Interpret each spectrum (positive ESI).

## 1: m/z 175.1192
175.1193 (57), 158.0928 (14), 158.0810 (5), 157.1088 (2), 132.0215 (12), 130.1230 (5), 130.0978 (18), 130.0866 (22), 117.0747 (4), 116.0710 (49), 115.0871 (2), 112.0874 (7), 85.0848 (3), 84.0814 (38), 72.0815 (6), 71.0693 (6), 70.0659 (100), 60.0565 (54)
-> [M+H]+ of C6H14N4O2: Arginine, NC(N)=NCCCC(N)C(=O)O. Class: Carboxylic acids and derivatives. Retention time: 0.7 min.
Peak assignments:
- 70.0659: C4H8N+
- 72.0815: C4H10N+
- 84.0814: C5H10N+ (loss of CH5N3O2)
- 112.0874: C5H10N3+ (loss of CH5NO2)
- 116.0710: C5H10NO2+ (loss of CH5N3)
- 130.0978: C5H12N3O+ (loss of CH3NO)
- 158.0928: C6H12N3O2+ (loss of NH3)
- 175.1193: C6H15N4O2+ precursor
Chance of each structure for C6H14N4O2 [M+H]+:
- Arginine, NC(N)=NCCCC(N)C(=O)O 0.93
- something else 0.07

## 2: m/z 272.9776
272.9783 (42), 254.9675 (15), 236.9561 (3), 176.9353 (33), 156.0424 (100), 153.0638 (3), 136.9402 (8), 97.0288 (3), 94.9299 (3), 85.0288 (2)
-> Unassigned. Retention time: 0.7 min.

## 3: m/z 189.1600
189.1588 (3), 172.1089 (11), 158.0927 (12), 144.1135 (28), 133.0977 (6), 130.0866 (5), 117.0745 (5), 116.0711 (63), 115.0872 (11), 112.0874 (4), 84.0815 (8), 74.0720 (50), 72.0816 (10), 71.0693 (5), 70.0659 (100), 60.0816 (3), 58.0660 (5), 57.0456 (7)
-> The ion is C9H21N2O2+. Retention time: 0.7 min.
Peak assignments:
- 57.0456: C2H5N2+
- 58.0660: C3H8N+
- 70.0659: C4H8N+
- 72.0816: C4H10N+
- 84.0815: C5H10N+
- 115.0872: C5H11N2O+ (loss of C4H10O)
- 116.0711: C5H10NO2+ (loss of C4H11N)
- 130.0866: C6H12NO2+ (loss of C3H9N)
- 133.0977: C5H13N2O2+ (loss of C4H8)
- 189.1588: C9H21N2O2+ precursor

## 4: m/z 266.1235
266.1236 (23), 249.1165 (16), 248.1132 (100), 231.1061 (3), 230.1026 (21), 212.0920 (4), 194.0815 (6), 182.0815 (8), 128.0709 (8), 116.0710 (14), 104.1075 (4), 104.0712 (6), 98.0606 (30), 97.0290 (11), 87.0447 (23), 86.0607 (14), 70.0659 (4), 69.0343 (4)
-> The ion is C10H20NO7+. Class: Carboxylic acids and derivatives. Retention time: 0.7 min.
Peak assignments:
- 69.0343: C4H5O+
- 86.0607: C4H8NO+
- 87.0447: C4H7O2+
- 97.0290: C5H5O2+
- 98.0606: C5H8NO+
- 104.0712: C4H10NO2+
- 116.0710: C5H10NO2+
- 128.0709: C6H10NO2+
- 182.0815: C9H12NO3+ (loss of CH8O4)
- 194.0815: C10H12NO3+ (loss of H8O4)
- 212.0920: C10H14NO4+ (loss of 3 H2O)
- 230.1026: C10H16NO5+ (loss of 2 H2O)
- 248.1132: C10H18NO6+ (loss of H2O)
- 266.1236: C10H20NO7+ precursor

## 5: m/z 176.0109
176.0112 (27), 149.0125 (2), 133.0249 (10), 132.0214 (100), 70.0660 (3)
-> The ion is C7H7KNO2+. This ion alone may not settle the call. Retention time: 0.7 min.
Peak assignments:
- 132.0214: C6H7KN+ (loss of CO2)
- 176.0112: C7H7KNO2+ precursor

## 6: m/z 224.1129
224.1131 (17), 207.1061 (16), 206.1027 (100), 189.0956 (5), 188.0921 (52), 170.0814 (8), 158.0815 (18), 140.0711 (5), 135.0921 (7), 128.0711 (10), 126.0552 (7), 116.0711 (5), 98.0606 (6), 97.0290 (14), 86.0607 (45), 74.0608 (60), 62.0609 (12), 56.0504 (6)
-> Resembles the [M+H]+ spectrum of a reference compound (CC(NC(C=O)C(O)C(O)C(O)CO)C(O)O, m/z 254.1234); the precursor differs by -CH2O. (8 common, 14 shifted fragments) So [M+H]+ of C8H17NO6. The scaffold is a hypothesis. Retention time: 0.7 min.
Peak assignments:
- 62.0609: C2H8NO+
- 74.0608: C3H8NO+
- 86.0607: C4H8NO+
- 97.0290: C5H5O2+
- 98.0606: C5H8NO+
- 116.0711: C5H10NO2+
- 126.0552: C6H8NO2+ (loss of C2H10O4)
- 128.0711: C6H10NO2+ (loss of C2H8O4)
- 140.0711: C7H10NO2+ (loss of CH8O4)
- 158.0815: C7H12NO3+ (loss of CH6O3)
- 170.0814: C8H12NO3+ (loss of 3 H2O)
- 188.0921: C8H14NO4+ (loss of 2 H2O)
- 206.1027: C8H16NO5+ (loss of H2O)
- 224.1131: C8H18NO6+ precursor

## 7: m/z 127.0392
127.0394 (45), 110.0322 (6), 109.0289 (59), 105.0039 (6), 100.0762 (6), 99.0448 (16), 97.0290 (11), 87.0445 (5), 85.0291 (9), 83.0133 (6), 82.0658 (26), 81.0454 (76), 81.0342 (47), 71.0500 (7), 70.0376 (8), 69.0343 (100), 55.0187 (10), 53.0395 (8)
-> The ion is C6H7O3+. Retention time: 0.7 min.
Peak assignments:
- 53.0395: C4H5+ (loss of C2H2O3)
- 55.0187: C3H3O+ (loss of C3H4O2)
- 69.0343: C4H5O+ (loss of C2H2O2)
- 71.0500: C4H7O+ (loss of C2O2)
- 81.0342: C5H5O+ (loss of CH2O2)
- 83.0133: C4H3O2+ (loss of C2H4O)
- 85.0291: C4H5O2+ (loss of C2H2O)
- 97.0290: C5H5O2+ (loss of CH2O)
- 99.0448: C5H7O2+ (loss of CO)
- 109.0289: C6H5O2+ (loss of H2O)
- 127.0394: C6H7O3+ precursor

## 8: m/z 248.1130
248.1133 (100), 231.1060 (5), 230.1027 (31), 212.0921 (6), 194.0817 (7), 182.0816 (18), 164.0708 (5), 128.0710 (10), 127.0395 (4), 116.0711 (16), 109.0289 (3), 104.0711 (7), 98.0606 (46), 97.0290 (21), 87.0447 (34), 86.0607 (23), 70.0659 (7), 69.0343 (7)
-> The ion is C10H18NO6+. Class: Carboxylic acids and derivatives. Retention time: 0.7 min.
Peak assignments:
- 69.0343: C4H5O+
- 70.0659: C4H8N+
- 86.0607: C4H8NO+
- 87.0447: C4H7O2+
- 97.0290: C5H5O2+
- 98.0606: C5H8NO+
- 104.0711: C4H10NO2+
- 109.0289: C6H5O2+
- 116.0711: C5H10NO2+
- 127.0395: C6H7O3+
- 128.0710: C6H10NO2+
- 164.0708: C9H10NO2+ (loss of CH8O4)
- 182.0816: C9H12NO3+ (loss of CH6O3)
- 194.0817: C10H12NO3+ (loss of 3 H2O)
- 212.0921: C10H14NO4+ (loss of 2 H2O)
- 230.1027: C10H16NO5+ (loss of H2O)
- 248.1133: C10H18NO6+ precursor

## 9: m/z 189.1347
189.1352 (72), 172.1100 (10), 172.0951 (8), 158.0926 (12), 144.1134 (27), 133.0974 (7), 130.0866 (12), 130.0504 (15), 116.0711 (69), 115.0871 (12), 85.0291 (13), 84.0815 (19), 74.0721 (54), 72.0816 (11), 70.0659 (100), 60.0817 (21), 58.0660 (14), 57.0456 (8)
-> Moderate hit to Targinine, CN=C(N)NCCCC(N)C(=O)O; C7H16N4O2 as [M+H]+. The formula is firmer than the structure. Retention time: 0.7 min.
Peak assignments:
- 57.0456: C2H5N2+
- 70.0659: C4H8N+
- 72.0816: C4H10N+
- 115.0871: C5H11N2O+ (loss of C2H6N2O)
- 116.0711: C5H10NO2+ (loss of C2H7N3)
- 133.0974: C5H13N2O2+ (loss of C2H4N2)
- 144.1134: C6H14N3O+ (loss of CH3NO)
- 158.0926: C6H12N3O2+ (loss of CH5N)
- 189.1352: C7H17N4O2+ precursor

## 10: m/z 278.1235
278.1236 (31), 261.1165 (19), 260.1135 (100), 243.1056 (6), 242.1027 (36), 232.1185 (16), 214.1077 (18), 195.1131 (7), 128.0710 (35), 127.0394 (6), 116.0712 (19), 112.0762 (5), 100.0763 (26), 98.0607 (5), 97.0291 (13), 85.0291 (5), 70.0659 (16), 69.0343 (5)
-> The ion is C11H20NO7+. Retention time: 0.7 min.
Peak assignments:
- 69.0343: C4H5O+
- 70.0659: C4H8N+
- 85.0291: C4H5O2+
- 97.0291: C5H5O2+
- 98.0607: C5H8NO+
- 100.0763: C5H10NO+
- 112.0762: C6H10NO+
- 116.0712: C5H10NO2+
- 127.0394: C6H7O3+
- 128.0710: C6H10NO2+
- 214.1077: C10H16NO4+ (loss of CH2O2 + H2O)
- 232.1185: C10H18NO5+ (loss of CH2O2)
- 242.1027: C11H16NO5+ (loss of 2 H2O)
- 260.1135: C11H18NO6+ (loss of H2O)
- 278.1236: C11H20NO7+ precursor

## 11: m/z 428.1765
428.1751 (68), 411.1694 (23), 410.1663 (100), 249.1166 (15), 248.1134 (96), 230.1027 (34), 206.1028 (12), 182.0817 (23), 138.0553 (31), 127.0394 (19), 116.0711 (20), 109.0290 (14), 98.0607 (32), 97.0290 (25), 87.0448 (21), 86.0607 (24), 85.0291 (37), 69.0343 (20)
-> Unknown. Retention time: 0.7 min.

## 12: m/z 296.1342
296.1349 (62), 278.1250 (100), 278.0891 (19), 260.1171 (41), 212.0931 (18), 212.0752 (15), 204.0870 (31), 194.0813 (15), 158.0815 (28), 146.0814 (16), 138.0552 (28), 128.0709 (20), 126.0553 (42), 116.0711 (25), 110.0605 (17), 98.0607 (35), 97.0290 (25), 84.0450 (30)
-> C11H22NO8+; most likely C11H21NO8 as [M+H]+. No structure assigned. Retention time: 0.7 min.
Peak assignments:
- 84.0450: C4H6NO+
- 97.0290: C5H5O2+
- 98.0607: C5H8NO+
- 110.0605: C6H8NO+
- 116.0711: C5H10NO2+
- 126.0553: C6H8NO2+
- 128.0709: C6H10NO2+
- 138.0552: C7H8NO2+
- 146.0814: C6H12NO3+
- 158.0815: C7H12NO3+
- 194.0813: C10H12NO3+
- 204.0870: C8H14NO5+ (loss of C3H8O3)
- 212.0931: C10H14NO4+ (loss of CH8O4)
- 278.1250: C11H20NO7+ (loss of H2O)
- 296.1349: C11H22NO8+ precursor

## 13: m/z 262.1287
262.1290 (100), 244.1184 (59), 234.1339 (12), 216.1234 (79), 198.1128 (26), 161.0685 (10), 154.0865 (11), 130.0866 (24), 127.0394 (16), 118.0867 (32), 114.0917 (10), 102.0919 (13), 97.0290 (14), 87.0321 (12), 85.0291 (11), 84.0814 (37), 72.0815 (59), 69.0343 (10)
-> The ion is C11H20NO6+. Retention time: 0.7 min.
Peak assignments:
- 69.0343: C4H5O+
- 72.0815: C4H10N+
- 84.0814: C5H10N+
- 85.0291: C4H5O2+
- 97.0290: C5H5O2+
- 102.0919: C5H12NO+
- 114.0917: C6H12NO+
- 118.0867: C5H12NO2+
- 127.0394: C6H7O3+
- 130.0866: C6H12NO2+
- 154.0865: C8H12NO2+
- 198.1128: C10H16NO3+ (loss of CH2O2 + H2O)
- 216.1234: C10H18NO4+ (loss of CH2O2)
- 234.1339: C10H20NO5+ (loss of CO)
- 244.1184: C11H18NO5+ (loss of H2O)
- 262.1290: C11H20NO6+ precursor
Chance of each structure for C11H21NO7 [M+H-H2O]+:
- N-(1-Deoxy-1-fructosyl)valine, CC(C)C(NCC1(O)OC(CO)C(O)C1O)C(=O)O 0.15
- CC(C)C(NCC(=O)C(O)C(O)C(O)CO)C(=O)O 0.10
- N-(1-deoxy-fructopyranos-1-yl)-valine betaine, CC(C)C(NCC1(O)OCC(O)C(O)C1O)C(=O)O 0.04
- something else 0.71

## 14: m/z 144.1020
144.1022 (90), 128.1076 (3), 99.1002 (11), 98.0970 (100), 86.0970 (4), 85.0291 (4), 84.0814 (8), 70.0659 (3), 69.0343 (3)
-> The ion is C7H14NO2+. Retention time: 0.7 min.
Peak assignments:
- 84.0814: C5H10N+ (loss of C2H4O2)
- 86.0970: C5H12N+ (loss of C2H2O2)
- 98.0970: C6H12N+ (loss of CH2O2)
- 144.1022: C7H14NO2+ precursor

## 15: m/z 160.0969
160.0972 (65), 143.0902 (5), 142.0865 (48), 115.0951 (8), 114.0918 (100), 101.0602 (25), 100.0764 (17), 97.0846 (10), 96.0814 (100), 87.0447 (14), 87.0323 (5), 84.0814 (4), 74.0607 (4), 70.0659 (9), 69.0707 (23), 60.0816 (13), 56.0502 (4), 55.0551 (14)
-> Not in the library, but it fragments like Aminoadipate (NC(CCCC(=O)O)C(=O)O) offset by -1.9793 = +CH2 -O. 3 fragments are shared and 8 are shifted. That gives C7H13NO3 ([M+H]+). The link is tentative. Retention time: 0.7 min.
Peak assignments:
- 56.0502: C3H6N+
- 60.0816: C3H10N+
- 70.0659: C4H8N+ (loss of C3H6O3)
- 96.0814: C6H10N+ (loss of CH2O2 + H2O)
- 100.0764: C5H10NO+ (loss of C2H4O2)
- 101.0602: C5H9O2+ (loss of C2H5NO)
- 114.0918: C6H12NO+ (loss of CH2O2)
- 142.0865: C7H12NO2+ (loss of H2O)
- 160.0972: C7H14NO3+ precursor

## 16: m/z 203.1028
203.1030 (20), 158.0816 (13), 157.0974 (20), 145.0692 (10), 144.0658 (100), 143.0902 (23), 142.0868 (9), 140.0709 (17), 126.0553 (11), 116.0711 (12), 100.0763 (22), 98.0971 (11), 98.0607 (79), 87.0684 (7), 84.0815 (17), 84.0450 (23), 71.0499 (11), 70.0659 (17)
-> C8H15N2O4+; most likely C8H14N2O4 as [M+H]+. No structure assigned. Retention time: 0.7 min.
Peak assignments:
- 70.0659: C4H8N+
- 71.0499: C4H7O+
- 84.0450: C4H6NO+
- 84.0815: C5H10N+
- 98.0607: C5H8NO+
- 98.0971: C6H12N+
- 100.0763: C5H10NO+
- 116.0711: C5H10NO2+ (loss of C3H5NO2)
- 126.0553: C6H8NO2+ (loss of C2H7NO2)
- 140.0709: C7H10NO2+ (loss of CH5NO2)
- 142.0868: C7H12NO2+ (loss of CH3NO2)
- 144.0658: C6H10NO3+ (loss of C2H5NO)
- 157.0974: C7H13N2O2+ (loss of CH2O2)
- 158.0816: C7H12NO3+ (loss of CH3NO)
- 203.1030: C8H15N2O4+ precursor

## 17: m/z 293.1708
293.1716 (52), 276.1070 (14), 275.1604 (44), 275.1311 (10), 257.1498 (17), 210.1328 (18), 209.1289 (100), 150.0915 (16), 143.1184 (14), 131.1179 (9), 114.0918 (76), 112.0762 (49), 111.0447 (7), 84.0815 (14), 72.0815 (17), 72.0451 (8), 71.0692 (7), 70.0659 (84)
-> C12H25N2O6+; most likely C12H24N2O6 as [M+H]+. No structure assigned. Class: Organooxygen compounds. Retention time: 0.8 min.
Peak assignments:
- 70.0659: C4H8N+
- 72.0451: C3H6NO+
- 72.0815: C4H10N+
- 84.0815: C5H10N+
- 111.0447: C6H7O2+
- 112.0762: C6H10NO+
- 114.0918: C6H12NO+
- 131.1179: C6H15N2O+
- 143.1184: C7H15N2O+
- 150.0915: C9H12NO+
- 209.1289: C11H17N2O2+ (loss of CH8O4)
- 257.1498: C12H21N2O4+ (loss of 2 H2O)
- 275.1604: C12H23N2O5+ (loss of H2O)
- 293.1716: C12H25N2O6+ precursor
Chance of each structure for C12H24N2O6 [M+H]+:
- CC(=O)NCCCCNCC(=O)C(O)C(O)C(O)CO (in silico) 0.16
- something else 0.84

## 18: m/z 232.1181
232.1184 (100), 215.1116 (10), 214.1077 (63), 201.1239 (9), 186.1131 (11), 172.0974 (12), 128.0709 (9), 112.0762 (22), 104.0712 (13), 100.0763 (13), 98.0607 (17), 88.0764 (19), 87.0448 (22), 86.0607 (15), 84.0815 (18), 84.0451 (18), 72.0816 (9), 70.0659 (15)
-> The ion is C10H18NO5+. Retention time: 0.8 min.
Peak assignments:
- 70.0659: C4H8N+
- 72.0816: C4H10N+
- 84.0451: C4H6NO+
- 84.0815: C5H10N+
- 86.0607: C4H8NO+
- 87.0448: C4H7O2+
- 88.0764: C4H10NO+
- 98.0607: C5H8NO+
- 100.0763: C5H10NO+
- 104.0712: C4H10NO2+
- 112.0762: C6H10NO+
- 128.0709: C6H10NO2+
- 172.0974: C8H14NO3+ (loss of C2H4O2)
- 186.1131: C9H16NO3+ (loss of CH2O2)
- 214.1077: C10H16NO4+ (loss of H2O)
- 232.1184: C10H18NO5+ precursor

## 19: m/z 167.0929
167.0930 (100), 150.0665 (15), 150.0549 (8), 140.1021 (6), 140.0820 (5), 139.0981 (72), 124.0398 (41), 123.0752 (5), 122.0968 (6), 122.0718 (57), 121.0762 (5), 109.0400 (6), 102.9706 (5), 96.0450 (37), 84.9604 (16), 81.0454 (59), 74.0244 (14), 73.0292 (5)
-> C7H11N4O+; most likely C7H10N4O as [M+H]+. No structure assigned. Retention time: 0.8 min.
Peak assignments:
- 81.0454: C4H5N2+ (loss of C3H6N2O)
- 96.0450: C5H6NO+ (loss of C2H5N3)
- 109.0400: C5H5N2O+ (loss of C2H6N2)
- 122.0718: C6H8N3+ (loss of CH3NO)
- 139.0981: C6H11N4+ (loss of CO)
- 140.0820: C6H10N3O+ (loss of HCN)
- 150.0665: C7H8N3O+ (loss of NH3)
- 167.0930: C7H11N4O+ precursor
Chance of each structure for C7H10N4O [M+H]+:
- 4-amino-5-formamidomethyl-2-methylpyrimidine, Cc1ncc(CNC=O)c(N)n1 0.41
- something else 0.59

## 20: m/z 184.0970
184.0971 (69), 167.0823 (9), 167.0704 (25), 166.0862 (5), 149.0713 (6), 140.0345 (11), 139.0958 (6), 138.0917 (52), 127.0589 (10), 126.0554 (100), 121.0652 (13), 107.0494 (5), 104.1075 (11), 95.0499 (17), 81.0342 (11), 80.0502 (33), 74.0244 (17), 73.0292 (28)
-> The ion is C9H14NO3+. Retention time: 0.8 min.
Peak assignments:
- 73.0292: C3H5O2+
- 74.0244: C2H4NO2+
- 80.0502: C5H6N+
- 81.0342: C5H5O+
- 95.0499: C6H7O+ (loss of C3H7NO2)
- 107.0494: C7H7O+ (loss of C2H7NO2)
- 121.0652: C8H9O+ (loss of CH5NO2)
- 126.0554: C6H8NO2+ (loss of C3H6O)
- 138.0917: C8H12NO+ (loss of CH2O2)
- 140.0345: C6H6NO3+ (loss of C3H8)
- 166.0862: C9H12NO2+ (loss of H2O)
- 167.0704: C9H11O3+ (loss of NH3)
- 184.0971: C9H14NO3+ precursor

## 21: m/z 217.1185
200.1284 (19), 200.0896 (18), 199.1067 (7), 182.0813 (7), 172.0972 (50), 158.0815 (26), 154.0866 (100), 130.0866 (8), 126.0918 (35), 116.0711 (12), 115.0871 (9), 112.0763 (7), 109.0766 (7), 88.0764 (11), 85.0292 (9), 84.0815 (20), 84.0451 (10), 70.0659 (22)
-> C9H17N2O4+; most likely C9H16N2O4 as [M+H]+. No structure assigned. Retention time: 0.8 min.
Peak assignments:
- 70.0659: C4H8N+
- 84.0451: C4H6NO+
- 84.0815: C5H10N+
- 85.0292: C4H5O2+
- 88.0764: C4H10NO+
- 109.0766: C6H9N2+
- 112.0763: C6H10NO+
- 115.0871: C5H11N2O+
- 116.0711: C5H10NO2+
- 126.0918: C7H12NO+ (loss of C2H5NO3)
- 130.0866: C6H12NO2+ (loss of C3H5NO2)
- 154.0866: C8H12NO2+ (loss of CH5NO2)
- 158.0815: C7H12NO3+ (loss of C2H5NO)
- 172.0972: C8H14NO3+ (loss of CH3NO)
- 182.0813: C9H12NO3+ (loss of H2O + NH3)

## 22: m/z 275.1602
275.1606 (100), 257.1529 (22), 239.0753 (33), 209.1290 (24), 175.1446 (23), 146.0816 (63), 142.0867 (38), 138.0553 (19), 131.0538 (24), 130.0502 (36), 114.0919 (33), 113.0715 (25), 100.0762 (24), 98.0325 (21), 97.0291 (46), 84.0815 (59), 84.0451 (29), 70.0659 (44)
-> Level 4: C12H23N2O5+. Possibly an in-source product of scan 17. Retention time: 0.8 min.
Peak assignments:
- 70.0659: C4H8N+
- 84.0451: C4H6NO+
- 84.0815: C5H10N+
- 97.0291: C5H5O2+
- 100.0762: C5H10NO+
- 113.0715: C5H9N2O+
- 114.0919: C6H12NO+
- 130.0502: C5H8NO3+
- 138.0553: C7H8NO2+
- 142.0867: C7H12NO2+
- 146.0816: C6H12NO3+
- 175.1446: C8H19N2O2+
- 209.1290: C11H17N2O2+ (loss of CH6O3)
- 275.1606: C12H23N2O5+ precursor

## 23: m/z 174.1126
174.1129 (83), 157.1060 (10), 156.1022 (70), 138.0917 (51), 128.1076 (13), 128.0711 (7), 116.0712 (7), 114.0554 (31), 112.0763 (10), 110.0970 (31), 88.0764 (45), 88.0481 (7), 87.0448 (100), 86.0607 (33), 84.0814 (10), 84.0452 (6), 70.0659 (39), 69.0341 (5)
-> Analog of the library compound (CC(CO)NCCCC(=O)O); mass difference +12.0000, +C. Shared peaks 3, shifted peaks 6. That gives C8H15NO3 ([M+H]+). The link is tentative. Retention time: 0.8 min.
Peak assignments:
- 69.0341: C4H5O+
- 70.0659: C4H8N+
- 86.0607: C4H8NO+ (loss of C4H8O2)
- 87.0448: C4H7O2+ (loss of C4H9NO)
- 88.0764: C4H10NO+ (loss of C4H6O2)
- 110.0970: C7H12N+ (loss of CH2O2 + H2O)
- 116.0712: C5H10NO2+ (loss of C3H6O)
- 138.0917: C8H12NO+ (loss of 2 H2O)
- 156.1022: C8H14NO2+ (loss of H2O)
- 174.1129: C8H16NO3+ precursor

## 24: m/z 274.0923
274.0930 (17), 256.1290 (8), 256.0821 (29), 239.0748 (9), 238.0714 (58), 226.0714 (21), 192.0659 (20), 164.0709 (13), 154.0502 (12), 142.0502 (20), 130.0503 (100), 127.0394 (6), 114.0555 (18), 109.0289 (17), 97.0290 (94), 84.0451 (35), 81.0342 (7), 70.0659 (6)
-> The ion is C11H16NO7+. Retention time: 0.8 min.
Peak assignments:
- 70.0659: C4H8N+
- 81.0342: C5H5O+
- 84.0451: C4H6NO+
- 97.0290: C5H5O2+
- 109.0289: C6H5O2+
- 114.0555: C5H8NO2+
- 127.0394: C6H7O3+
- 130.0503: C5H8NO3+
- 142.0502: C6H8NO3+
- 154.0502: C7H8NO3+
- 164.0709: C9H10NO2+
- 192.0659: C10H10NO3+ (loss of CH6O4)
- 226.0714: C10H12NO5+ (loss of CH4O2)
- 238.0714: C11H12NO5+ (loss of 2 H2O)
- 256.0821: C11H14NO6+ (loss of H2O)
- 274.0930: C11H16NO7+ precursor

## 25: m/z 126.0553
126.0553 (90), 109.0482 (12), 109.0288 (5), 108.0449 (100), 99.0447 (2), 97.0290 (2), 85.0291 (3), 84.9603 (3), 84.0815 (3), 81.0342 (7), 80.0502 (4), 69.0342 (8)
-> The ion is C6H8NO2+. Retention time: 0.8 min.
Peak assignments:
- 69.0342: C4H5O+ (loss of C2H3NO)
- 80.0502: C5H6N+ (loss of CH2O2)
- 81.0342: C5H5O+ (loss of CH3NO)
- 108.0449: C6H6NO+ (loss of H2O)
- 109.0288: C6H5O2+ (loss of NH3)
- 126.0553: C6H8NO2+ precursor

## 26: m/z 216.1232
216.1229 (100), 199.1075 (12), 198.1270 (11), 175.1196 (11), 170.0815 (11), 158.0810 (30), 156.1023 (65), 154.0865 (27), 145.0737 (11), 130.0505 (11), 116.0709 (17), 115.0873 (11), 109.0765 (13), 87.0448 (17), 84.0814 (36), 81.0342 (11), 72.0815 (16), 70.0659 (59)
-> C10H18NO4+; most likely C10H17NO4 as [M+H]+. No structure assigned. Retention time: 0.8 min.
Peak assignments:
- 70.0659: C4H8N+
- 72.0815: C4H10N+
- 81.0342: C5H5O+
- 84.0814: C5H10N+
- 87.0448: C4H7O2+
- 116.0709: C5H10NO2+
- 130.0505: C5H8NO3+ (loss of C5H10O)
- 154.0865: C8H12NO2+ (loss of C2H6O2)
- 156.1023: C8H14NO2+ (loss of C2H4O2)
- 158.0810: C7H12NO3+ (loss of C3H6O)
- 170.0815: C8H12NO3+ (loss of C2H6O)
- 216.1229: C10H18NO4+ precursor

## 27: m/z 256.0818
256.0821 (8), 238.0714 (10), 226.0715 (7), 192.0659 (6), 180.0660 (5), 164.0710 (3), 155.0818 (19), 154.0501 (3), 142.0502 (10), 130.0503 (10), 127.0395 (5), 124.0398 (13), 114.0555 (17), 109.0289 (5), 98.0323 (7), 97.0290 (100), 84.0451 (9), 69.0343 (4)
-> The ion is C11H14NO6+. Retention time: 0.8 min.
Peak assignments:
- 84.0451: C4H6NO+
- 97.0290: C5H5O2+
- 109.0289: C6H5O2+
- 114.0555: C5H8NO2+
- 124.0398: C6H6NO2+
- 127.0395: C6H7O3+
- 130.0503: C5H8NO3+
- 142.0502: C6H8NO3+
- 180.0660: C9H10NO3+ (loss of C2H4O3)
- 192.0659: C10H10NO3+ (loss of CH2O2 + H2O)
- 226.0715: C10H12NO5+ (loss of CH2O)
- 238.0714: C11H12NO5+ (loss of H2O)
- 256.0821: C11H14NO6+ precursor

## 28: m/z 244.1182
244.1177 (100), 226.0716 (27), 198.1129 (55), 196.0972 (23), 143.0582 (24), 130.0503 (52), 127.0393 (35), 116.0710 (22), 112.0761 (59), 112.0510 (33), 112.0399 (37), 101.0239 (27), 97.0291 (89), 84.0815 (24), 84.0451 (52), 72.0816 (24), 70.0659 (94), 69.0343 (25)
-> The ion is C11H18NO5+. Retention time: 0.8 min.
Peak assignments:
- 69.0343: C4H5O+
- 70.0659: C4H8N+
- 72.0816: C4H10N+
- 84.0451: C4H6NO+
- 84.0815: C5H10N+
- 97.0291: C5H5O2+
- 101.0239: C4H5O3+
- 112.0399: C5H6NO2+
- 112.0761: C6H10NO+
- 116.0710: C5H10NO2+
- 127.0393: C6H7O3+
- 130.0503: C5H8NO3+
- 196.0972: C10H14NO3+ (loss of CH4O2)
- 198.1129: C10H16NO3+ (loss of CH2O2)
- 244.1177: C11H18NO5+ precursor

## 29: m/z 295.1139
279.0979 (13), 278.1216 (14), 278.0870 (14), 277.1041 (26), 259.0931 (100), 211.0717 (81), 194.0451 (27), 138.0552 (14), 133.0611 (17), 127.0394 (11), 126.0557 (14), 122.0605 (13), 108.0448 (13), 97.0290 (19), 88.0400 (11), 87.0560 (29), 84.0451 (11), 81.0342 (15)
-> C10H19N2O8+; most likely C10H18N2O8 as [M+H]+. No structure assigned. Retention time: 0.8 min.
Peak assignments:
- 81.0342: C5H5O+
- 84.0451: C4H6NO+
- 87.0560: C3H7N2O+
- 88.0400: C3H6NO2+
- 97.0290: C5H5O2+
- 108.0448: C6H6NO+
- 122.0605: C7H8NO+
- 126.0557: C6H8NO2+
- 127.0394: C6H7O3+
- 133.0611: C4H9N2O3+
- 138.0552: C7H8NO2+
- 194.0451: C9H8NO4+
- 211.0717: C9H11N2O4+ (loss of CH8O4)
- 259.0931: C10H15N2O6+ (loss of 2 H2O)
- 277.1041: C10H17N2O7+ (loss of H2O)
Chance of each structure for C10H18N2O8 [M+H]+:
- Fructose-asparagine, NC(=O)CC(NCC(=O)C(O)C(O)C(O)CO)C(=O)O 0.31
- NC(=O)CC(NCC1(O)OCC(O)C(O)C1O)C(=O)O 0.04
- NC(=O)CC(NC(C=O)C(O)C(O)C(O)CO)C(=O)O (in silico) 0.04
- something else 0.61

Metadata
Organism: Cyrtopodium glutiniferum
Mass spectrometer: Q Exactive Plus
Preparation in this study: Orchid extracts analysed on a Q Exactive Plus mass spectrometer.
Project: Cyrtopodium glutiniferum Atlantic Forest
